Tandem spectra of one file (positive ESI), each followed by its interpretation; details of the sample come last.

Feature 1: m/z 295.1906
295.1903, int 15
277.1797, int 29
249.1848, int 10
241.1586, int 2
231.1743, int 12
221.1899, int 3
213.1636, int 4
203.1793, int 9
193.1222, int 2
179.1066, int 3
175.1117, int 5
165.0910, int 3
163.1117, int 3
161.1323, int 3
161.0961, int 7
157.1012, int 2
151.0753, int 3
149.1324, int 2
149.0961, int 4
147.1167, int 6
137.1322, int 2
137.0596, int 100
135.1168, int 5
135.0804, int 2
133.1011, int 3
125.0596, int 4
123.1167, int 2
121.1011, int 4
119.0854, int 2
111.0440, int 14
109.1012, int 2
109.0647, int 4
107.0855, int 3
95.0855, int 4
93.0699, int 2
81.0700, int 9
Composition C17H27O4+; not identified further. (p = 0.99). tR 9.0 min.
Peaks:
  81.0700 C6H9+
  109.0647 C7H9O+
  111.0440 C6H7O2+
  135.1168 C10H15+
  137.0596 C8H9O2+
  147.1167 C11H15+
  149.0961 C10H13O+
  161.0961 C11H13O+
  175.1117 C12H15O+
  203.1793 C15H23+
  231.1743 C16H23O+
  249.1848 C16H25O2+
  277.1797 C17H25O3+
  295.1903 C17H27O4+ (precursor)

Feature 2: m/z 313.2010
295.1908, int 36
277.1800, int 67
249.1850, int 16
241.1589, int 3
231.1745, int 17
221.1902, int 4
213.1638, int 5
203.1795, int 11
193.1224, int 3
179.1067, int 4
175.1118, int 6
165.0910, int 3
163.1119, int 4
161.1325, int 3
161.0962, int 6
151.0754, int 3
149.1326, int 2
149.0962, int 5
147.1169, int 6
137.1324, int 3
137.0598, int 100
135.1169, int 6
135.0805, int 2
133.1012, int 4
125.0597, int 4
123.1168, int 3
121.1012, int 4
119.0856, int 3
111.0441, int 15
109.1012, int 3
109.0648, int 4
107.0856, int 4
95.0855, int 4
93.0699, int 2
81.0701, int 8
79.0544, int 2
Composition C17H29O5+; not identified further. (p = 0.99). tR 9.0 min.
Peaks:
  81.0701 C6H9+
  95.0855 C7H11+
  111.0441 C6H7O2+
  121.1012 C9H13+
  135.1169 C10H15+
  137.0598 C8H9O2+
  147.1169 C11H15+
  149.0962 C10H13O+
  161.0962 C11H13O+
  163.1119 C11H15O+
  203.1795 C15H23+
  213.1638 C16H21+
  231.1745 C16H23O+
  249.1850 C16H25O2+
  277.1800 C17H25O3+
  295.1908 C17H27O4+

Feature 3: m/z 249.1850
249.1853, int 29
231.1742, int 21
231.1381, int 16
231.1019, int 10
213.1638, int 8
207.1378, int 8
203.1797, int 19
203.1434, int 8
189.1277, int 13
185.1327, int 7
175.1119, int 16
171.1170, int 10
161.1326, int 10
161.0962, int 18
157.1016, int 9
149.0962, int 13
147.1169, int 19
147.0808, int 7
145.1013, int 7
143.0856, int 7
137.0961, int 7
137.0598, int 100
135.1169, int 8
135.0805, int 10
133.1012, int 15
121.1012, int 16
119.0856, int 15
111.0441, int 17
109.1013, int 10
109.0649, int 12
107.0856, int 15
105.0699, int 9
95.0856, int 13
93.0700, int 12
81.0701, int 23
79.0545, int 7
Composition C16H25O2+; not identified further. (p = 0.99) Co-elutes with scan 2, which gives this ion as a fragment: possibly formed in the source. tR 9.0 min.
Peaks:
  79.0545 C6H7+
  81.0701 C6H9+
  93.0700 C7H9+
  95.0856 C7H11+
  105.0699 C8H9+
  107.0856 C8H11+
  109.0649 C7H9O+
  109.1013 C8H13+
  111.0441 C6H7O2+
  119.0856 C9H11+
  121.1012 C9H13+
  133.1012 C10H13+
  135.0805 C9H11O+
  135.1169 C10H15+
  137.0598 C8H9O2+
  137.0961 C9H13O+
  145.1013 C11H13+
  147.0808 C10H11O+
  147.1169 C11H15+
  149.0962 C10H13O+
  161.0962 C11H13O+
  161.1326 C12H17+
  171.1170 C13H15+
  175.1119 C12H15O+
  185.1327 C14H17+
  189.1277 C13H17O+
  203.1434 C14H19O+
  203.1797 C15H23+
  207.1378 C13H19O2+
  213.1638 C16H21+
  231.1742 C16H23O+
  249.1853 C16H25O2+ (precursor)

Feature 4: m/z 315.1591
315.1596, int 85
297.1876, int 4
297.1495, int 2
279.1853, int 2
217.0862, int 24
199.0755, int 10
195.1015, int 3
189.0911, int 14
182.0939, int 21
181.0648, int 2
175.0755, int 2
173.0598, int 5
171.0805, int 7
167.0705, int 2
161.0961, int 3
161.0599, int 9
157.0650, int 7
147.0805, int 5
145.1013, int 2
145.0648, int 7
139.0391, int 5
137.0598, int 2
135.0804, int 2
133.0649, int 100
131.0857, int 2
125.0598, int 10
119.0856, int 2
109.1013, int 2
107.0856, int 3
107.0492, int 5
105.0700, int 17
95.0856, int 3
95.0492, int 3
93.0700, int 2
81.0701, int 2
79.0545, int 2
Composition C19H23O4+; not identified further. (p = 0.99). tR 9.0 min.
Peaks:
  105.0700 C8H9+
  107.0492 C7H7O+
  125.0598 C7H9O2+
  133.0649 C9H9O+
  139.0391 C7H7O3+
  145.0648 C10H9O+
  147.0805 C10H11O+
  157.0650 C11H9O+
  161.0599 C10H9O2+
  171.0805 C12H11O+
  173.0598 C11H9O2+
  182.0939 C10H14O3+•
  189.0911 C12H13O2+
  199.0755 C13H11O2+
  217.0862 C13H13O3+
  315.1596 C19H23O4+ (precursor)

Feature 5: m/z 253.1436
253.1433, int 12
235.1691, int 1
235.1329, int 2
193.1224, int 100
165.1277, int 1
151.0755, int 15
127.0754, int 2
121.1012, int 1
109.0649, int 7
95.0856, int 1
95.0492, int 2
C14H21O4+; most likely C14H20O4 as [M+H]+. No structure assigned. (p = 0.97). tR 9.0 min.
Peaks:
  109.0649 C7H9O+
  151.0755 C9H11O2+
  193.1224 C12H17O2+
  253.1433 C14H21O4+ (precursor)

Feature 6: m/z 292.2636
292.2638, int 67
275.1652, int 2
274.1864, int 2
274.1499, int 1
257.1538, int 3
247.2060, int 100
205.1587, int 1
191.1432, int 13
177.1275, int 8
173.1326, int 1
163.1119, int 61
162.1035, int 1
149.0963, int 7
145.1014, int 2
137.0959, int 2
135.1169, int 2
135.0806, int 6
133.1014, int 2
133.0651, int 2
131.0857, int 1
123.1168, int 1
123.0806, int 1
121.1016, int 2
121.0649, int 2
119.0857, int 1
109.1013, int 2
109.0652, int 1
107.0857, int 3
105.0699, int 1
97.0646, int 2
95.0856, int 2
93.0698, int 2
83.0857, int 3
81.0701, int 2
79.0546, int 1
Composition C19H34NO+; not identified further. Likely class: Benzene and substituted derivatives. (p = 1.00). tR 9.0 min.
Peaks:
  135.0806 C9H11O+
  149.0963 C10H13O+
  163.1119 C11H15O+
  177.1275 C12H17O+
  191.1432 C13H19O+
  247.2060 C17H27O+
  292.2638 C19H34NO+ (precursor)

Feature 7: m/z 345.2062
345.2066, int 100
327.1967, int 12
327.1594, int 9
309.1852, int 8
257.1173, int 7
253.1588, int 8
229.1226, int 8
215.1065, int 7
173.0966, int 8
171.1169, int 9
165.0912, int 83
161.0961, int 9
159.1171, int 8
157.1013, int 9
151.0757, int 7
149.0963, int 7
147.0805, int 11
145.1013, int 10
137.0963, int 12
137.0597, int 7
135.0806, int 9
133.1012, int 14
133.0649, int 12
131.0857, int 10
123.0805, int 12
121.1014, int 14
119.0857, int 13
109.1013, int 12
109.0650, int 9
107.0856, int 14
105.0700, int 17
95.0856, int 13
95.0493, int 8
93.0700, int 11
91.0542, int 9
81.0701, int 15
Composition C21H29O4+; not identified further. (p = 1.00). tR 9.0 min.
Peaks:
  81.0701 C6H9+
  91.0542 C7H7+
  93.0700 C7H9+
  95.0493 C6H7O+
  95.0856 C7H11+
  105.0700 C8H9+
  107.0856 C8H11+
  109.0650 C7H9O+
  109.1013 C8H13+
  119.0857 C9H11+
  121.1014 C9H13+
  123.0805 C8H11O+
  131.0857 C10H11+
  133.0649 C9H9O+
  133.1012 C10H13+
  135.0806 C9H11O+
  137.0597 C8H9O2+
  137.0963 C9H13O+
  145.1013 C11H13+
  147.0805 C10H11O+
  149.0963 C10H13O+
  151.0757 C9H11O2+
  157.1013 C12H13+
  159.1171 C12H15+
  161.0961 C11H13O+
  165.0912 C10H13O2+
  171.1169 C13H15+
  173.0966 C12H13O+
  215.1065 C14H15O2+
  229.1226 C15H17O2+
  253.1588 C18H21O+
  257.1173 C16H17O3+
  309.1852 C21H25O2+
  345.2066 C21H29O4+ (precursor)

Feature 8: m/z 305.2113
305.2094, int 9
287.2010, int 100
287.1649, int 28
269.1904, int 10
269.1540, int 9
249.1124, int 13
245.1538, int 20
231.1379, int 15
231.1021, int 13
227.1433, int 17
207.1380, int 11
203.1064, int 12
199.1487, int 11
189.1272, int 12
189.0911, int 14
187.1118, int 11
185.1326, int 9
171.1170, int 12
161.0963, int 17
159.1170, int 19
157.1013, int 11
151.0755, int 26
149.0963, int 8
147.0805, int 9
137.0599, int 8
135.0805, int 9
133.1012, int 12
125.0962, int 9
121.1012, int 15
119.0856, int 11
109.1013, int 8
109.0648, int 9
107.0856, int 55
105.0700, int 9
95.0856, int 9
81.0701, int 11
C19H29O3+; most likely C19H28O3 as [M+H]+. No structure assigned. (p = 0.89). tR 9.0 min.
Peaks:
  81.0701 C6H9+
  95.0856 C7H11+
  105.0700 C8H9+
  107.0856 C8H11+
  109.0648 C7H9O+
  109.1013 C8H13+
  119.0856 C9H11+
  121.1012 C9H13+
  125.0962 C8H13O+
  133.1012 C10H13+
  135.0805 C9H11O+
  137.0599 C8H9O2+
  147.0805 C10H11O+
  149.0963 C10H13O+
  151.0755 C9H11O2+
  157.1013 C12H13+
  159.1170 C12H15+
  161.0963 C11H13O+
  171.1170 C13H15+
  185.1326 C14H17+
  187.1118 C13H15O+
  189.0911 C12H13O2+
  189.1272 C13H17O+
  199.1487 C15H19+
  203.1064 C13H15O2+
  207.1380 C13H19O2+
  227.1433 C16H19O+
  231.1379 C15H19O2+
  245.1538 C16H21O2+
  269.1904 C19H25O+
  287.2010 C19H27O2+
  305.2094 C19H29O3+ (precursor)

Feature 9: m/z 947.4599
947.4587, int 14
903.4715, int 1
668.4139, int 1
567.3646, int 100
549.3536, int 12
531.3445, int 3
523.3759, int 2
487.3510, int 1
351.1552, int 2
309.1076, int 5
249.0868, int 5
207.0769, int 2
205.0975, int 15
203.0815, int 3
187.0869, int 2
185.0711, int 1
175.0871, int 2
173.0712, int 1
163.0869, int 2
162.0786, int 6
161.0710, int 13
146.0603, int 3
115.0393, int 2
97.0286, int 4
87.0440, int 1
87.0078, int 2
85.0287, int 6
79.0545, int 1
Not annotated. tR 9.1 min.

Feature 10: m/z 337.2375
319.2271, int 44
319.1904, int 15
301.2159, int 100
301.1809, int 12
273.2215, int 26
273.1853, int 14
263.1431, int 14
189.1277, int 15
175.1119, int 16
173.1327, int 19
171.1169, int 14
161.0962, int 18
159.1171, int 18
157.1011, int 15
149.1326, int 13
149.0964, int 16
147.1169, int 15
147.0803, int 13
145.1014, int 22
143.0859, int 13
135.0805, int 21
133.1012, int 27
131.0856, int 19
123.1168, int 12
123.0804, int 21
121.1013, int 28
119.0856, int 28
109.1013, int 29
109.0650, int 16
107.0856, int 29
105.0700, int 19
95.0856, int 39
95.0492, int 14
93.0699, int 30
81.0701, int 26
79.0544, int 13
Composition C20H33O4+; not identified further. (p = 1.00). tR 9.1 min.
Peaks:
  79.0544 C6H7+
  81.0701 C6H9+
  93.0699 C7H9+
  95.0492 C6H7O+
  95.0856 C7H11+
  105.0700 C8H9+
  107.0856 C8H11+
  109.0650 C7H9O+
  109.1013 C8H13+
  119.0856 C9H11+
  121.1013 C9H13+
  123.0804 C8H11O+
  123.1168 C9H15+
  131.0856 C10H11+
  133.1012 C10H13+
  135.0805 C9H11O+
  143.0859 C11H11+
  145.1014 C11H13+
  147.0803 C10H11O+
  147.1169 C11H15+
  149.0964 C10H13O+
  149.1326 C11H17+
  157.1011 C12H13+
  159.1171 C12H15+
  161.0962 C11H13O+
  171.1169 C13H15+
  173.1327 C13H17+
  175.1119 C12H15O+
  189.1277 C13H17O+
  273.1853 C18H25O2+
  273.2215 C19H29O+
  301.2159 C20H29O2+
  319.2271 C20H31O3+

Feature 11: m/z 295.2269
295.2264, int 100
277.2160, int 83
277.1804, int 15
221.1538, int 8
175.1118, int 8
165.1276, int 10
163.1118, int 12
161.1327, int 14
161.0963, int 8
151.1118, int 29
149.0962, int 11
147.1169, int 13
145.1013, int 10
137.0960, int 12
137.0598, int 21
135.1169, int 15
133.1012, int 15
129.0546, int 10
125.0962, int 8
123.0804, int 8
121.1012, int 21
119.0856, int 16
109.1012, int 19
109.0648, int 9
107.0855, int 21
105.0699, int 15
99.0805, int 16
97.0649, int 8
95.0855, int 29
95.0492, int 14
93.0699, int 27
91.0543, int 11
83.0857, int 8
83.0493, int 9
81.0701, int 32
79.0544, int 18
Composition C18H31O3+; not identified further. (p = 1.00). tR 9.1 min.
Peaks:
  79.0544 C6H7+
  81.0701 C6H9+
  83.0493 C5H7O+
  83.0857 C6H11+
  91.0543 C7H7+
  93.0699 C7H9+
  95.0492 C6H7O+
  95.0855 C7H11+
  97.0649 C6H9O+
  99.0805 C6H11O+
  105.0699 C8H9+
  107.0855 C8H11+
  109.0648 C7H9O+
  109.1012 C8H13+
  119.0856 C9H11+
  121.1012 C9H13+
  123.0804 C8H11O+
  125.0962 C8H13O+
  129.0546 C6H9O3+
  133.1012 C10H13+
  135.1169 C10H15+
  137.0598 C8H9O2+
  137.0960 C9H13O+
  145.1013 C11H13+
  147.1169 C11H15+
  149.0962 C10H13O+
  151.1118 C10H15O+
  161.0963 C11H13O+
  161.1327 C12H17+
  163.1118 C11H15O+
  165.1276 C11H17O+
  221.1538 C14H21O2+
  277.2160 C18H29O2+
  295.2264 C18H31O3+ (precursor)

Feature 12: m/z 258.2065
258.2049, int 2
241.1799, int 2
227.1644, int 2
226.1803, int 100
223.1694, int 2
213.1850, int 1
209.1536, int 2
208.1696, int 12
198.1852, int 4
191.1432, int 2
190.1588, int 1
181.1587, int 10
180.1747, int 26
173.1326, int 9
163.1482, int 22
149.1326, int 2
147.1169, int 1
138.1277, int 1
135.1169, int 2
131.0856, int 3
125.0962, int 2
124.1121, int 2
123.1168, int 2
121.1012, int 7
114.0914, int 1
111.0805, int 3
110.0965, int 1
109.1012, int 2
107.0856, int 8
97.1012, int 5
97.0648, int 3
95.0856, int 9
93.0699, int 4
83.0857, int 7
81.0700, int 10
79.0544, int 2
Composition C14H28NO3+; not identified further. Likely class: Fatty Acyls. (p = 1.00). tR 9.2 min.
Peaks:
  81.0700 C6H9+
  83.0857 C6H11+
  95.0856 C7H11+
  97.1012 C7H13+
  107.0856 C8H11+
  121.1012 C9H13+
  163.1482 C12H19+
  173.1326 C13H17+
  180.1747 C12H22N+
  181.1587 C12H21O+
  208.1696 C13H22NO+
  226.1803 C13H24NO2+
  258.2049 C14H28NO3+ (precursor)

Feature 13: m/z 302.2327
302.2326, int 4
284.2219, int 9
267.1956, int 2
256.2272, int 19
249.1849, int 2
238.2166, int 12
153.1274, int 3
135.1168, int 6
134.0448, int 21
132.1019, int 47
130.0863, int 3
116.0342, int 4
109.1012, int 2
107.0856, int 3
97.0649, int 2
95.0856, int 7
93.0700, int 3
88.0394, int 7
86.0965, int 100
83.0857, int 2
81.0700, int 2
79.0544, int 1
C16H32NO4+; most likely C16H31NO4 as [M+H]+. No structure assigned. Likely class: Carboxylic acids and derivatives. (p = 0.97). tR 9.2 min.
Peaks:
  86.0965 C5H12N+
  88.0394 C3H6NO2+
  95.0856 C7H11+
  116.0342 C4H6NO3+
  132.1019 C6H14NO2+
  134.0448 C4H8NO4+
  135.1168 C10H15+
  238.2166 C15H28NO+
  256.2272 C15H30NO2+
  284.2219 C16H30NO3+
  302.2326 C16H32NO4+ (precursor)

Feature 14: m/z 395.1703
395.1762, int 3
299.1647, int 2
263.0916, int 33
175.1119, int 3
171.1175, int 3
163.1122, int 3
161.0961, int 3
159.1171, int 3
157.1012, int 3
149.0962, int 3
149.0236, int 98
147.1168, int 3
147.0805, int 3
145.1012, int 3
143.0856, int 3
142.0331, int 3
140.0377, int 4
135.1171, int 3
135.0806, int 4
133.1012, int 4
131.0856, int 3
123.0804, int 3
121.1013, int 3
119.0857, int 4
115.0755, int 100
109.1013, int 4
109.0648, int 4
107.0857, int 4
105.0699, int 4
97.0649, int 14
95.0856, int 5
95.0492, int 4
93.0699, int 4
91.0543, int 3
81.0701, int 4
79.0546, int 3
C20H27O8+; most likely C20H26O8 as [M+H]+. No structure assigned. (p = 0.90). tR 9.2 min.
Peaks:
  81.0701 C6H9+
  93.0699 C7H9+
  95.0492 C6H7O+
  95.0856 C7H11+
  97.0649 C6H9O+
  107.0857 C8H11+
  109.1013 C8H13+
  115.0755 C6H11O2+
  149.0236 C8H5O3+
  263.0916 C14H15O5+
Ranked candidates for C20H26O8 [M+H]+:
  6-[2-(5-carboxypentoxycarbonyl)benzoyl]oxyhexanoic acid, O=C(O)CCCCCOC(=O)c1ccccc1C(=O)OCCCCCC(=O)O 0.11
  CC1(C)OCC(COC(=O)c2ccccc2C(=O)OCC2COC(C)(C)O2)O1 0.08
  not listed 0.81

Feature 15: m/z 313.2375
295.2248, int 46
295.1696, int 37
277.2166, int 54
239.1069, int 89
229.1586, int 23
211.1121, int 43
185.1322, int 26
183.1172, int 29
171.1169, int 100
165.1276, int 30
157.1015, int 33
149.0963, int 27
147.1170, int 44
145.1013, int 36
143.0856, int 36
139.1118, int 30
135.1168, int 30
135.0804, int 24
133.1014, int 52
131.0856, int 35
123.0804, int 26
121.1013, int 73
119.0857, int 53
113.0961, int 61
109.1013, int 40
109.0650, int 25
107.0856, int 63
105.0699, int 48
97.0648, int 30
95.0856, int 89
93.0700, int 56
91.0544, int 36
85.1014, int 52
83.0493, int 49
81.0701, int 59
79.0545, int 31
Composition C18H33O4+; not identified further. (p = 0.99). tR 9.2 min.
Peaks:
  79.0545 C6H7+
  81.0701 C6H9+
  83.0493 C5H7O+
  85.1014 C6H13+
  91.0544 C7H7+
  93.0700 C7H9+
  95.0856 C7H11+
  97.0648 C6H9O+
  105.0699 C8H9+
  107.0856 C8H11+
  109.0650 C7H9O+
  109.1013 C8H13+
  113.0961 C7H13O+
  119.0857 C9H11+
  121.1013 C9H13+
  123.0804 C8H11O+
  131.0856 C10H11+
  133.1014 C10H13+
  135.0804 C9H11O+
  135.1168 C10H15+
  139.1118 C9H15O+
  143.0856 C11H11+
  145.1013 C11H13+
  147.1170 C11H15+
  149.0963 C10H13O+
  157.1015 C12H13+
  165.1276 C11H17O+
  171.1169 C13H15+
  229.1586 C16H21O+
  277.2166 C18H29O2+
Ranked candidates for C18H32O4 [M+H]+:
  10,12-dioxooctadecanoic acid, CCCCCCC(=O)CC(=O)CCCCCCCCC(=O)O 0.12
  not listed 0.88

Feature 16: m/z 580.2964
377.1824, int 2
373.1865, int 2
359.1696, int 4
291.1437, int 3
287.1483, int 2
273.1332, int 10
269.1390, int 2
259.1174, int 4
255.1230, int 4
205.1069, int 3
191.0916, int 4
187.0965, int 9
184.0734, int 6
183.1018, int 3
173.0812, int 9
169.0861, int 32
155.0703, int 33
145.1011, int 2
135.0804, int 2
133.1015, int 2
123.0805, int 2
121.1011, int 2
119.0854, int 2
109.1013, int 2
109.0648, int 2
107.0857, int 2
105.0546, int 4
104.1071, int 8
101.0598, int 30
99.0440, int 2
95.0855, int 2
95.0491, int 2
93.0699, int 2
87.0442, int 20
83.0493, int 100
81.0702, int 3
Composition C26H46NO13+; not identified further. Likely class: Carboxylic acids and derivatives. (p = 1.00). tR 9.2 min.
Peaks:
  83.0493 C5H7O+
  87.0442 C4H7O2+
  101.0598 C5H9O2+
  105.0546 C4H9O3+
  155.0703 C8H11O3+
  169.0861 C9H13O3+
  173.0812 C8H13O4+
  187.0965 C9H15O4+
  191.0916 C8H15O5+
  255.1230 C13H19O5+
  259.1174 C12H19O6+
  273.1332 C13H21O6+
  359.1696 C17H27O8+

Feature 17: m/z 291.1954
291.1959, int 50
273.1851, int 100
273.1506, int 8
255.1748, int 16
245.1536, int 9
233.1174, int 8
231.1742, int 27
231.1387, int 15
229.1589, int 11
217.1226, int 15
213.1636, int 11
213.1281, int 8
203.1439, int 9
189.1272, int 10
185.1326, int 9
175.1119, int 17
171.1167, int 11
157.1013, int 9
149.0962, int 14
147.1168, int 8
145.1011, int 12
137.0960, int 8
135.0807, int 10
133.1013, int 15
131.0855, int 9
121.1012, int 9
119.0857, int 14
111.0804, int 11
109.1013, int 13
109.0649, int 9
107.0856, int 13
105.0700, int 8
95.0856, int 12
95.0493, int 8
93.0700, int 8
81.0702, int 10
C18H27O3+; most likely C18H26O3 as [M+H]+. No structure assigned. (p = 0.94). tR 9.3 min.
Peaks:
  81.0702 C6H9+
  93.0700 C7H9+
  95.0493 C6H7O+
  95.0856 C7H11+
  105.0700 C8H9+
  107.0856 C8H11+
  109.0649 C7H9O+
  109.1013 C8H13+
  111.0804 C7H11O+
  119.0857 C9H11+
  121.1012 C9H13+
  131.0855 C10H11+
  133.1013 C10H13+
  135.0807 C9H11O+
  137.0960 C9H13O+
  145.1011 C11H13+
  147.1168 C11H15+
  149.0962 C10H13O+
  157.1013 C12H13+
  171.1167 C13H15+
  175.1119 C12H15O+
  185.1326 C14H17+
  189.1272 C13H17O+
  203.1439 C14H19O+
  213.1281 C15H17O+
  213.1636 C16H21+
  217.1226 C14H17O2+
  229.1589 C16H21O+
  231.1387 C15H19O2+
  231.1742 C16H23O+
  233.1174 C14H17O3+
  245.1536 C16H21O2+
  255.1748 C18H23O+
  273.1851 C18H25O2+
  291.1959 C18H27O3+ (precursor)

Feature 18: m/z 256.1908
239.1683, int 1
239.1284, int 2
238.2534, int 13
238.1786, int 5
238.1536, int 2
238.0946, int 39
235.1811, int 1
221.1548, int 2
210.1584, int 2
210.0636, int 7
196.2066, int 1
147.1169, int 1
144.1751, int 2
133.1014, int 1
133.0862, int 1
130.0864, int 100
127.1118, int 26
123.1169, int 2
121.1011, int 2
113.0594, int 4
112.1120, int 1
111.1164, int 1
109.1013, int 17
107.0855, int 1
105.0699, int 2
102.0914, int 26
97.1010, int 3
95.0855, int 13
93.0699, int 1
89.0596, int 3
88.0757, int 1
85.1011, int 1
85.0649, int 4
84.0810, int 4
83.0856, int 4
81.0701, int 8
Composition C14H26NO3+; not identified further. (p = 0.98). tR 9.3 min.
Peaks:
  81.0701 C6H9+
  83.0856 C6H11+
  84.0810 C5H10N+
  85.0649 C5H9O+
  95.0855 C7H11+
  102.0914 C5H12NO+
  109.1013 C8H13+
  127.1118 C8H15O+
  130.0864 C6H12NO2+
Ranked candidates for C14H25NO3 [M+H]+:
  1-(octanoylamino)cyclopentane-1-carboxylic acid, CCCCCCCC(=O)NC1(C(=O)O)CCCC1 0.19
  not listed 0.81

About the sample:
Source given for the study: environmental samples
Mass spectrometer: Q Exactive
Study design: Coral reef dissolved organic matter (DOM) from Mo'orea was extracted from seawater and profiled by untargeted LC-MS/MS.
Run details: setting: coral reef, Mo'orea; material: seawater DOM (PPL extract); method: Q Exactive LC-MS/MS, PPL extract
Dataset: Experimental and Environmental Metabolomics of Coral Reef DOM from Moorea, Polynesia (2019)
